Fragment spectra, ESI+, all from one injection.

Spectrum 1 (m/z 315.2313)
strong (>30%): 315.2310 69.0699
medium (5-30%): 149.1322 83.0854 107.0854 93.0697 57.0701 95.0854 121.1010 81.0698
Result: The ion is C21H31O2+. Estimated probability 1.00. Retention time: 508 s.
Peaks: 57.0701 C4H9+; 69.0699 C5H9+; 81.0698 C6H9+; 83.0854 C6H11+; 93.0697 C7H9+; 95.0854 C7H11+; 107.0854 C8H11+; 121.1010 C9H13+; 149.1322 C11H17+; 315.2310 C21H31O2+ (precursor)

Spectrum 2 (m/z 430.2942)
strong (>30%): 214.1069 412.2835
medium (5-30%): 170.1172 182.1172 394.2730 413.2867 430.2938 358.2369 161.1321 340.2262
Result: Level 2: C26H39NO4 | [M+H]+ | CC1CC(C)CC2C=CC(C3(C)OC3C)C(C(=O)c3c(O)c(C(C)CC)n(C)c3O)C12. Retention time: 500 s.
Peaks: 161.1321 C12H17+; 170.1172 C9H16NO2+; 182.1172 C10H16NO2+; 214.1069 C10H16NO4+; 340.2262 C22H30NO2+ (loss of C4H10O2); 358.2369 C22H32NO3+ (loss of C4H8O); 394.2730 C26H36NO2+ (loss of 2 H2O); 412.2835 C26H38NO3+ (loss of H2O); 430.2938 C26H40NO4+ (precursor)

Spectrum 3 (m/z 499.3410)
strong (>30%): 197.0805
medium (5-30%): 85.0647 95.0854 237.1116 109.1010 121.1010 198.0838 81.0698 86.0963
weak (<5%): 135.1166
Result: Precursor ion composition C31H47O5+; no structure assigned. Retention time: 505 s.
Peaks: 81.0698 C6H9+; 85.0647 C5H9O+; 95.0854 C7H11+; 109.1010 C8H13+; 121.1010 C9H13+; 135.1166 C10H15+; 197.0805 C10H13O4+; 237.1116 C13H17O4+

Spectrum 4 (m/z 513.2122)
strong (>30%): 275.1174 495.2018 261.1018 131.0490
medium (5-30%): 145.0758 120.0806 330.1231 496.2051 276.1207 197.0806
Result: C29H29N4O5+; most likely C29H28N4O5 as [M+H]+. No structure assigned. Estimated probability 0.98. Retention time: 503 s.
Peaks: 120.0806 C8H10N+; 131.0490 C9H7O+; 145.0758 C9H9N2+; 197.0806 C10H13O4+; 261.1018 C17H13N2O+; 275.1174 C18H15N2O+; 330.1231 C20H16N3O2+; 495.2018 C29H27N4O4+ (loss of H2O)

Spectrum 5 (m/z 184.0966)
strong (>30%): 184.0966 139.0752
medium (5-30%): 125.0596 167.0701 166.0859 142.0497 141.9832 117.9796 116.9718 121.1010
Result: The ion is C9H14NO3+. Estimated probability 0.99. Retention time: 498 s.
Peaks: 125.0596 C7H9O2+ (loss of C2H5NO); 139.0752 C8H11O2+ (loss of CH3NO); 142.0497 C6H8NO3+ (loss of C3H6); 166.0859 C9H12NO2+ (loss of H2O); 167.0701 C9H11O3+ (loss of NH3); 184.0966 C9H14NO3+ (precursor)
Structure candidates for C9H13NO3 [M+H]+, most likely first: 3-Aipta, CC(=O)C1=C(O)C(C(C)C)NC1=O (10%); not listed (90%)

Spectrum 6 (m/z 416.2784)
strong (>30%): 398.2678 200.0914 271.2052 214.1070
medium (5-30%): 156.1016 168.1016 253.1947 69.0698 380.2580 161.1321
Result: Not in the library, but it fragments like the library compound (CCC(C)c1c(O)c(C(=O)C2C3C(C)CC(C)CC3C=CC2C2(C)OC2C)c(O)n1C) offset by -14.0157 = -CH2. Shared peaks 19, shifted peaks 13. So [M+H]+ of C25H37NO4. The link is tentative. Retention time: 511 s.
Peaks: 69.0698 C5H9+; 156.1016 C8H14NO2+; 161.1321 C12H17+; 168.1016 C9H14NO2+; 200.0914 C9H14NO4+; 214.1070 C10H16NO4+; 380.2580 C25H34NO2+ (loss of 2 H2O); 398.2678 C25H36NO3+ (loss of H2O)

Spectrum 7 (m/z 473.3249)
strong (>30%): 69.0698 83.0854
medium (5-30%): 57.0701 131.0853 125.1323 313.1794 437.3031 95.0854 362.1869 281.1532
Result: The ion is C29H45O5+. Estimated probability 0.98. Retention time: 514 s.
Peaks: 57.0701 C4H9+; 69.0698 C5H9+; 83.0854 C6H11+; 95.0854 C7H11+; 125.1323 C9H17+; 131.0853 C10H11+; 313.1794 C20H25O3+; 437.3031 C29H41O3+ (loss of 2 H2O)

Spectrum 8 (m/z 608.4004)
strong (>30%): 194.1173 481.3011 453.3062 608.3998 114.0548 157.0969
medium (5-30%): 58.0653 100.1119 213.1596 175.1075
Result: C31H54N5O7+; most likely C31H53N5O7 as [M+H]+. No structure assigned. Likely class: Peptidomimetics. Estimated probability 0.99. Retention time: 519 s.
Peaks: 58.0653 C3H8N+; 100.1119 C6H14N+; 114.0548 C5H8NO2+; 157.0969 C7H13N2O2+; 175.1075 C7H15N2O3+; 194.1173 C11H16NO2+; 213.1596 C11H21N2O2+; 453.3062 C23H41N4O5+; 481.3011 C24H41N4O6+; 608.3998 C31H54N5O7+ (precursor)
Structure candidates for C31H53N5O7 [M+H]+, most likely first: CCC(C)C1NC(=O)C2CCCN2C(=O)C(C(C)CC)OC(=O)CCNC(=O)C(C)N(C)C(=O)C(C(C)CC)N(C)C1=O (7%); CCC(C)C1N=C(O)C2CCCN2C(=O)C(CC(C)C)OC(=O)CCN=C(O)C(C)N(C)C(=O)C(C(C)CC)N(C)C1=O (6%); not listed (87%)

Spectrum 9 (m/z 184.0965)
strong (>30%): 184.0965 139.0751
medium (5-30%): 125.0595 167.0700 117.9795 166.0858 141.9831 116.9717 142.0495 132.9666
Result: The ion is C9H14NO3+. Estimated probability 0.99. Retention time: 520 s.
Peaks: 125.0595 C7H9O2+ (loss of C2H5NO); 139.0751 C8H11O2+ (loss of CH3NO); 142.0495 C6H8NO3+ (loss of C3H6); 166.0858 C9H12NO2+ (loss of H2O); 167.0700 C9H11O3+ (loss of NH3); 184.0965 C9H14NO3+ (precursor)
Structure candidates for C9H13NO3 [M+H]+, most likely first: 3-Aipta, CC(=O)C1=C(O)C(C(C)C)NC1=O (10%); not listed (90%)

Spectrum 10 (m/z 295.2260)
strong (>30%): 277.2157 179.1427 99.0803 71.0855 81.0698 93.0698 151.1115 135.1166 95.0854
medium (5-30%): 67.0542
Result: C18H31O3+; most likely C18H30O3 as [M+H]+. No structure assigned. Estimated probability 0.91. Retention time: 522 s.
Peaks: 67.0542 C5H7+; 71.0855 C5H11+; 81.0698 C6H9+; 93.0698 C7H9+; 95.0854 C7H11+; 99.0803 C6H11O+; 135.1166 C10H15+; 151.1115 C10H15O+; 179.1427 C12H19O+; 277.2157 C18H29O2+ (loss of H2O)

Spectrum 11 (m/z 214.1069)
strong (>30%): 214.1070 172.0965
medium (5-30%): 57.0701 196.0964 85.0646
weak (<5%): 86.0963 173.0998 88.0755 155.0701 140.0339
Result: The ion is C10H16NO4+. Estimated probability 1.00. Retention time: 521 s.
Peaks: 57.0701 C4H9+; 85.0646 C5H9O+; 86.0963 C5H12N+; 88.0755 C4H10NO+; 172.0965 C8H14NO3+ (loss of C2H2O); 196.0964 C10H14NO3+ (loss of H2O); 214.1070 C10H16NO4+ (precursor)

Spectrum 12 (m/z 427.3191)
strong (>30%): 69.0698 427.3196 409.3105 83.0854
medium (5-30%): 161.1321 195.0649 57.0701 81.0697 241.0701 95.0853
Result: The ion is C28H43O3+. Likely class: Steroids and steroid derivatives. Estimated probability 1.00. Retention time: 513 s.
Peaks: 57.0701 C4H9+; 69.0698 C5H9+; 81.0697 C6H9+; 83.0854 C6H11+; 95.0853 C7H11+; 161.1321 C12H17+; 409.3105 C28H41O2+ (loss of H2O); 427.3196 C28H43O3+ (precursor)

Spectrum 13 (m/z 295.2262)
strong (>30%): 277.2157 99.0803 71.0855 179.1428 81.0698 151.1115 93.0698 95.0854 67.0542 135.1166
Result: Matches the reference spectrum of FA 18:3;O: C18H30O3, ion [M+H]+. Retention time: 512 s.
Peaks: 67.0542 C5H7+; 71.0855 C5H11+; 81.0698 C6H9+; 93.0698 C7H9+; 95.0854 C7H11+; 99.0803 C6H11O+; 135.1166 C10H15+; 151.1115 C10H15O+; 179.1428 C12H19O+; 277.2157 C18H29O2+ (loss of H2O)

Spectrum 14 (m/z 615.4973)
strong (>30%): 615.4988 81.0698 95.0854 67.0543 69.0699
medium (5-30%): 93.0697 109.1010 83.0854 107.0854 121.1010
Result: C39H67O5+; most likely C39H66O5 as [M+H]+. No structure assigned. Likely class: Glycerolipids. Estimated probability 0.94. Retention time: 518 s.
Peaks: 67.0543 C5H7+; 69.0699 C5H9+; 81.0698 C6H9+; 83.0854 C6H11+; 93.0697 C7H9+; 95.0854 C7H11+; 107.0854 C8H11+; 109.1010 C8H13+; 121.1010 C9H13+; 615.4988 C39H67O5+ (precursor)

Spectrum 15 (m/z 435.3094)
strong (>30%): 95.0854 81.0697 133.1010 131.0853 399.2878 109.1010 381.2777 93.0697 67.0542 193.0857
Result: The ion is C26H43O5+. Estimated probability 0.99. Retention time: 501 s.
Peaks: 67.0542 C5H7+; 81.0697 C6H9+; 93.0697 C7H9+; 95.0854 C7H11+; 109.1010 C8H13+; 131.0853 C10H11+; 133.1010 C10H13+; 193.0857 C11H13O3+; 381.2777 C26H37O2+ (loss of 3 H2O); 399.2878 C26H39O3+ (loss of 2 H2O)

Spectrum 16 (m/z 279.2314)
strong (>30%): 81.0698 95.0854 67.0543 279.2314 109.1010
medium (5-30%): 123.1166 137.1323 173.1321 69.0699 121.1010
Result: The ion is C18H31O2+. Likely class: Fatty Acyls. Estimated probability 1.00. Retention time: 508 s.
Peaks: 67.0543 C5H7+; 69.0699 C5H9+; 81.0698 C6H9+; 95.0854 C7H11+; 109.1010 C8H13+; 121.1010 C9H13+; 123.1166 C9H15+; 137.1323 C10H17+; 279.2314 C18H31O2+ (precursor)

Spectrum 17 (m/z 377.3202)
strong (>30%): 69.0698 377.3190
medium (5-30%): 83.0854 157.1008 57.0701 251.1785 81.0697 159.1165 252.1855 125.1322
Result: The ion is C28H41+. Likely class: Steroids and steroid derivatives. Estimated probability 1.00. Retention time: 515 s.
Peaks: 57.0701 C4H9+; 69.0698 C5H9+; 81.0697 C6H9+; 83.0854 C6H11+; 125.1322 C9H17+; 157.1008 C12H13+; 159.1165 C12H15+; 251.1785 C19H23+; 377.3190 C28H41+ (precursor)

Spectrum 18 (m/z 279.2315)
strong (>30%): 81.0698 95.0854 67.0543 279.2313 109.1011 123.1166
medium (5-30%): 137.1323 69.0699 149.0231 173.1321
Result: The ion is C18H31O2+. Estimated probability 1.00. Retention time: 518 s.
Peaks: 67.0543 C5H7+; 69.0699 C5H9+; 81.0698 C6H9+; 95.0854 C7H11+; 109.1011 C8H13+; 123.1166 C9H15+; 137.1323 C10H17+; 279.2313 C18H31O2+ (precursor)

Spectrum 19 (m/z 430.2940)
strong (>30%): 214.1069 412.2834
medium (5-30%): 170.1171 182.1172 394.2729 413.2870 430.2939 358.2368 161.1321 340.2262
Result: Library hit: CCC(C)c1c(O)c(C(=O)C2C3C(C)CC(C)CC3C=CC2C2(C)OC2C)c(O)n1C; C26H39NO4; [M+H]+. Retention time: 521 s.
Peaks: 161.1321 C12H17+; 170.1171 C9H16NO2+; 182.1172 C10H16NO2+; 214.1069 C10H16NO4+; 340.2262 C22H30NO2+ (loss of C4H10O2); 358.2368 C22H32NO3+ (loss of C4H8O); 394.2729 C26H36NO2+ (loss of 2 H2O); 412.2834 C26H38NO3+ (loss of H2O); 430.2939 C26H40NO4+ (precursor)

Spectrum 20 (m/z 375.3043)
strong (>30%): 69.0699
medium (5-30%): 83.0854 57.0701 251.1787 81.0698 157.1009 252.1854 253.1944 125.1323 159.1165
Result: The ion is C28H39+. Estimated probability 0.97. Retention time: 502 s.
Peaks: 57.0701 C4H9+; 69.0699 C5H9+; 81.0698 C6H9+; 83.0854 C6H11+; 125.1323 C9H17+; 157.1009 C12H13+; 159.1165 C12H15+; 251.1787 C19H23+; 253.1944 C19H25+

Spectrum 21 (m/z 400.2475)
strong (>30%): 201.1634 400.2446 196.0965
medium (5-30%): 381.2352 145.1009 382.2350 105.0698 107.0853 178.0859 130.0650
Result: [M+H]+ of C24H33NO4. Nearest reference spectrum Altersetin, CC=CC=CC1C=CC2CC(C)CCC2C1(C)C(O)=C1C(=O)C(C(C)O)N=C1O; the fit is partial, so an isomer is as likely. The spectrum does not separate it from CC=CC=CC1C=CC2CC(C)CCC2C1(C)C(=O)c1c(O)[nH]c(C(C)O)c1O. Retention time: 504 s.
Peaks: 105.0698 C8H9+; 107.0853 C8H11+; 145.1009 C11H13+; 178.0859 C10H12NO2+; 196.0965 C10H14NO3+; 201.1634 C15H21+; 400.2446 C24H34NO4+ (precursor)

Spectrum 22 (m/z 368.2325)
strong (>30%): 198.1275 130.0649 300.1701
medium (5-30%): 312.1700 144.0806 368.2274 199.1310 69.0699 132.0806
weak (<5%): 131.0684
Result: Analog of Tryprostatin B (CC(C)=CCc1[nH]c2ccccc2c1CC1NC(=O)C2CCCN2C1=O); mass difference +16.0313, +CH4. 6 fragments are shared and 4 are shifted. Ion C22H30N3O2+, neutral C22H29N3O2. Treat the relationship as a lead only. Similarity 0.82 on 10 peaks. Retention time: 507 s.
Peaks: 69.0699 C5H9+; 130.0649 C9H8N+; 198.1275 C14H16N+; 300.1701 C17H22N3O2+ (loss of C5H8); 312.1700 C18H22N3O2+ (loss of C4H8)

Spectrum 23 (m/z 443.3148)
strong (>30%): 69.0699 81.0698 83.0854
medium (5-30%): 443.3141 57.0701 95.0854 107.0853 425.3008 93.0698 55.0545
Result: The ion is C28H43O4+. Estimated probability 1.00. Retention time: 502 s.
Peaks: 55.0545 C4H7+; 57.0701 C4H9+; 69.0699 C5H9+; 81.0698 C6H9+; 83.0854 C6H11+; 93.0698 C7H9+; 95.0854 C7H11+; 107.0853 C8H11+; 443.3141 C28H43O4+ (precursor)

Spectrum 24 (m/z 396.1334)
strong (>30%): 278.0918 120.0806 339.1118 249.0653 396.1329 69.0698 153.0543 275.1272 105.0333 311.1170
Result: Formula C24H17N3O3, ion [M+H]+. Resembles 6'-methyl-3-phenylspiro[oxirane-2,7'-quinazolino[3,2-a][1,4]benzodiazepine]-5',13'-dione (CN1C(=O)c2ccccc2-n2c(nc3ccccc3c2=O)C12OC2c1ccccc1) but not peak for peak; possibly an isomer. Retention time: 499 s.
Peaks: 105.0333 C7H5O+; 120.0806 C8H10N+; 249.0653 C15H9N2O2+; 278.0918 C16H12N3O2+; 311.1170 C21H15N2O+ (loss of C3H3NO2); 339.1118 C22H15N2O2+ (loss of C2H3NO); 396.1329 C24H18N3O3+ (precursor)

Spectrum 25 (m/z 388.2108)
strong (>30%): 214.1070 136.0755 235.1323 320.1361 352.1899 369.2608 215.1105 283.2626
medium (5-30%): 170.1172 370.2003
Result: C22H30NO5+; most likely C22H29NO5 as [M+H]+. No structure assigned. Estimated probability 0.94. Retention time: 507 s.
Peaks: 136.0755 C8H10NO+; 170.1172 C9H16NO2+; 214.1070 C10H16NO4+; 235.1323 C14H19O3+; 352.1899 C22H26NO3+ (loss of 2 H2O); 370.2003 C22H28NO4+ (loss of H2O)
Structure candidates for C22H29NO5 [M+H]+, most likely first: CCC(C)CC(C)C=C(C)C(O)=C1C(=O)NC(C(O)c2ccc(O)cc2)C1=O (in silico) (13%); not listed (87%)

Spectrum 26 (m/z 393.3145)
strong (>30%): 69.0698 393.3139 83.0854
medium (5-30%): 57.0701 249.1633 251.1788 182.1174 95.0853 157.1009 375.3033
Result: The ion is C28H41O+. Estimated probability 0.97. Retention time: 509 s.
Peaks: 57.0701 C4H9+; 69.0698 C5H9+; 83.0854 C6H11+; 95.0853 C7H11+; 157.1009 C12H13+; 249.1633 C19H21+; 251.1788 C19H23+; 375.3033 C28H39+ (loss of H2O); 393.3139 C28H41O+ (precursor)

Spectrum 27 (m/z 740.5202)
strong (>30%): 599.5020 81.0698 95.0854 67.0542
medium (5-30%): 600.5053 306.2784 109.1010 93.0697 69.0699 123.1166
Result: phosphatidylethanolamine; PE 36:4; C41H74NO8P; [M+H]+. Retention time: 519 s.
Peaks: 67.0542 C5H7+; 69.0699 C5H9+; 81.0698 C6H9+; 93.0697 C7H9+; 95.0854 C7H11+; 109.1010 C8H13+; 123.1166 C9H15+; 306.2784 C20H36NO+; 599.5020 C39H67O4+

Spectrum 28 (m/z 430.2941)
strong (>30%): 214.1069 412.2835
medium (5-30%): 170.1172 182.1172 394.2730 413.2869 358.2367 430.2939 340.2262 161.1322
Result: Level 2: C26H39NO4 | [M+H]+ | CCC(C)c1c(O)c(C(=O)C2C3C(C)CC(C)CC3C=CC2C2(C)OC2C)c(O)n1C. Retention time: 510 s.
Peaks: 161.1322 C12H17+; 170.1172 C9H16NO2+; 182.1172 C10H16NO2+; 214.1069 C10H16NO4+; 340.2262 C22H30NO2+ (loss of C4H10O2); 358.2367 C22H32NO3+ (loss of C4H8O); 394.2730 C26H36NO2+ (loss of 2 H2O); 412.2835 C26H38NO3+ (loss of H2O); 430.2939 C26H40NO4+ (precursor)

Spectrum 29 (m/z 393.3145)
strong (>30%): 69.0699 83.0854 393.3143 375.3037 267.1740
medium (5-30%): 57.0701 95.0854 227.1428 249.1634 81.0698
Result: The ion is C28H41O+. Likely class: Steroids and steroid derivatives. Estimated probability 0.96. Retention time: 498 s.
Peaks: 57.0701 C4H9+; 69.0699 C5H9+; 81.0698 C6H9+; 83.0854 C6H11+; 95.0854 C7H11+; 227.1428 C16H19O+; 249.1634 C19H21+; 267.1740 C19H23O+; 375.3037 C28H39+ (loss of H2O); 393.3143 C28H41O+ (precursor)

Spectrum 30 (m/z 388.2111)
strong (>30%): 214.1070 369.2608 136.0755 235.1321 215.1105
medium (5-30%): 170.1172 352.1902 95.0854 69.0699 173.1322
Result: C22H30NO5+; most likely C22H29NO5 as [M+H]+. No structure assigned. Estimated probability 0.94. Retention time: 525 s.
Peaks: 69.0699 C5H9+; 95.0854 C7H11+; 136.0755 C8H10NO+; 170.1172 C9H16NO2+; 173.1322 C13H17+; 214.1070 C10H16NO4+; 235.1321 C14H19O3+; 352.1902 C22H26NO3+ (loss of 2 H2O)
Structure candidates for C22H29NO5 [M+H]+, most likely first: CCC(C)CC(C)C=C(C)C(O)=C1C(=O)NC(C(O)c2ccc(O)cc2)C1=O (in silico) (13%); not listed (87%)

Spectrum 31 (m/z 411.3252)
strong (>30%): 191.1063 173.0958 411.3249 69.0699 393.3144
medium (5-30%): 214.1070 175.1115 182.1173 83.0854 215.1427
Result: The ion is C28H43O2+. Estimated probability 0.98. Retention time: 507 s.
Peaks: 69.0699 C5H9+; 83.0854 C6H11+; 173.0958 C12H13O+; 175.1115 C12H15O+; 191.1063 C12H15O2+; 215.1427 C15H19O+; 393.3144 C28H41O+ (loss of H2O); 411.3249 C28H43O2+ (precursor)

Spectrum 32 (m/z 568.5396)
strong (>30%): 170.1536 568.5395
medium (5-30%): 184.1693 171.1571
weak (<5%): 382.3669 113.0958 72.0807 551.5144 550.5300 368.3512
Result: Level 4: C34H69N3O3 | [M+H]+. Retention time: 501 s.
Peaks: 113.0958 C7H13O+; 170.1536 C10H20NO+; 184.1693 C11H22NO+; 382.3669 C24H48NO2+; 568.5395 C34H70N3O3+ (precursor)

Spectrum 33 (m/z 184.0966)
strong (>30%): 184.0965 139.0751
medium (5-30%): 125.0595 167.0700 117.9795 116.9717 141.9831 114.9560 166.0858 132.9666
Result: The ion is C9H14NO3+. Estimated probability 0.99. Retention time: 509 s.
Peaks: 125.0595 C7H9O2+ (loss of C2H5NO); 139.0751 C8H11O2+ (loss of CH3NO); 166.0858 C9H12NO2+ (loss of H2O); 167.0700 C9H11O3+ (loss of NH3); 184.0965 C9H14NO3+ (precursor)
Structure candidates for C9H13NO3 [M+H]+, most likely first: 3-Aipta, CC(=O)C1=C(O)C(C(C)C)NC1=O (10%); not listed (90%)

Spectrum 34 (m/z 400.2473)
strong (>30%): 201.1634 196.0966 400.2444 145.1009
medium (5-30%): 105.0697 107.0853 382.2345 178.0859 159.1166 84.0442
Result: Level 3: C24H33NO4 | [M+H]+ | Altersetin or isomer | OC(C)C1N=C(O)C(=C(O)C2(C)C(C=CC=CC)C=CC3CC(C)CCC32)C1=O The spectrum does not separate it from CC=CC=CC1C=CC2CC(C)CCC2C1(C)C(=O)c1c(O)[nH]c(C(C)O)c1O. Belongs to Organoheterocyclic compounds / Pyrrolines. Retention time: 515 s.
Peaks: 84.0442 C4H6NO+; 105.0697 C8H9+; 107.0853 C8H11+; 145.1009 C11H13+; 159.1166 C12H15+; 178.0859 C10H12NO2+; 196.0966 C10H14NO3+; 201.1634 C15H21+; 400.2444 C24H34NO4+ (precursor)

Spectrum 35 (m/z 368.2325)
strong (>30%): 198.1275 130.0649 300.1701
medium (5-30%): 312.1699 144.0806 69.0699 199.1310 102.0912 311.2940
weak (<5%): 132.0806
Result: Level 3: related to the [M+H]+ ion of Tryprostatin B, CC(C)=CCc1[nH]c2ccccc2c1CC1NC(=O)C2CCCN2C1=O, with +CH4 (+16.0313 Da). 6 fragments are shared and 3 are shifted. That gives C22H29N3O2 ([M+H]+). The formula is firmer than the structure. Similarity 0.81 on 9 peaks. Retention time: 518 s.
Peaks: 69.0699 C5H9+; 130.0649 C9H8N+; 198.1275 C14H16N+; 300.1701 C17H22N3O2+ (loss of C5H8); 312.1699 C18H22N3O2+ (loss of C4H8)

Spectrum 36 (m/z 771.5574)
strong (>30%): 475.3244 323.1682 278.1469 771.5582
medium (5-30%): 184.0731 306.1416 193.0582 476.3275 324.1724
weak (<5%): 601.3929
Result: No annotation. Retention time: 517 s.

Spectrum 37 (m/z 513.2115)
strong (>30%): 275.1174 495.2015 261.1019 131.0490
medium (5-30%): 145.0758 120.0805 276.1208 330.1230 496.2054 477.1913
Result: C29H29N4O5+; most likely C29H28N4O5 as [M+H]+. No structure assigned. Likely class: Carboxylic acids and derivatives. Estimated probability 0.98. Retention time: 519 s.
Peaks: 120.0805 C8H10N+; 131.0490 C9H7O+; 145.0758 C9H9N2+; 261.1019 C17H13N2O+; 275.1174 C18H15N2O+; 330.1230 C20H16N3O2+; 477.1913 C29H25N4O3+ (loss of 2 H2O); 495.2015 C29H27N4O4+ (loss of H2O)

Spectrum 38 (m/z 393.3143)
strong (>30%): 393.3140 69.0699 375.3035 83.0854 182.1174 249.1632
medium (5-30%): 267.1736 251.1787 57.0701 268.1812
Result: The ion is C28H41O+. Likely class: Steroids and steroid derivatives. Estimated probability 0.96. Retention time: 522 s.
Peaks: 57.0701 C4H9+; 69.0699 C5H9+; 83.0854 C6H11+; 249.1632 C19H21+; 251.1787 C19H23+; 267.1736 C19H23O+; 268.1812 C19H24O+•; 375.3035 C28H39+ (loss of H2O); 393.3140 C28H41O+ (precursor)

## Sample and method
Source given for the study: Alternaria
MS platform: Q Exactive
Preparation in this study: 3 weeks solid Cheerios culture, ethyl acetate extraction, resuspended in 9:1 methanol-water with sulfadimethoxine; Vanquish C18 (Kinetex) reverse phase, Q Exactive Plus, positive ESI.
Sample metadata: time: 3 weeks; extract: ethyl acetate; method: C18 reverse phase, positive ESI, Q Exactive; material: fungal culture extract
Dataset: Chemical and Genetic Fungal Diversity
Repository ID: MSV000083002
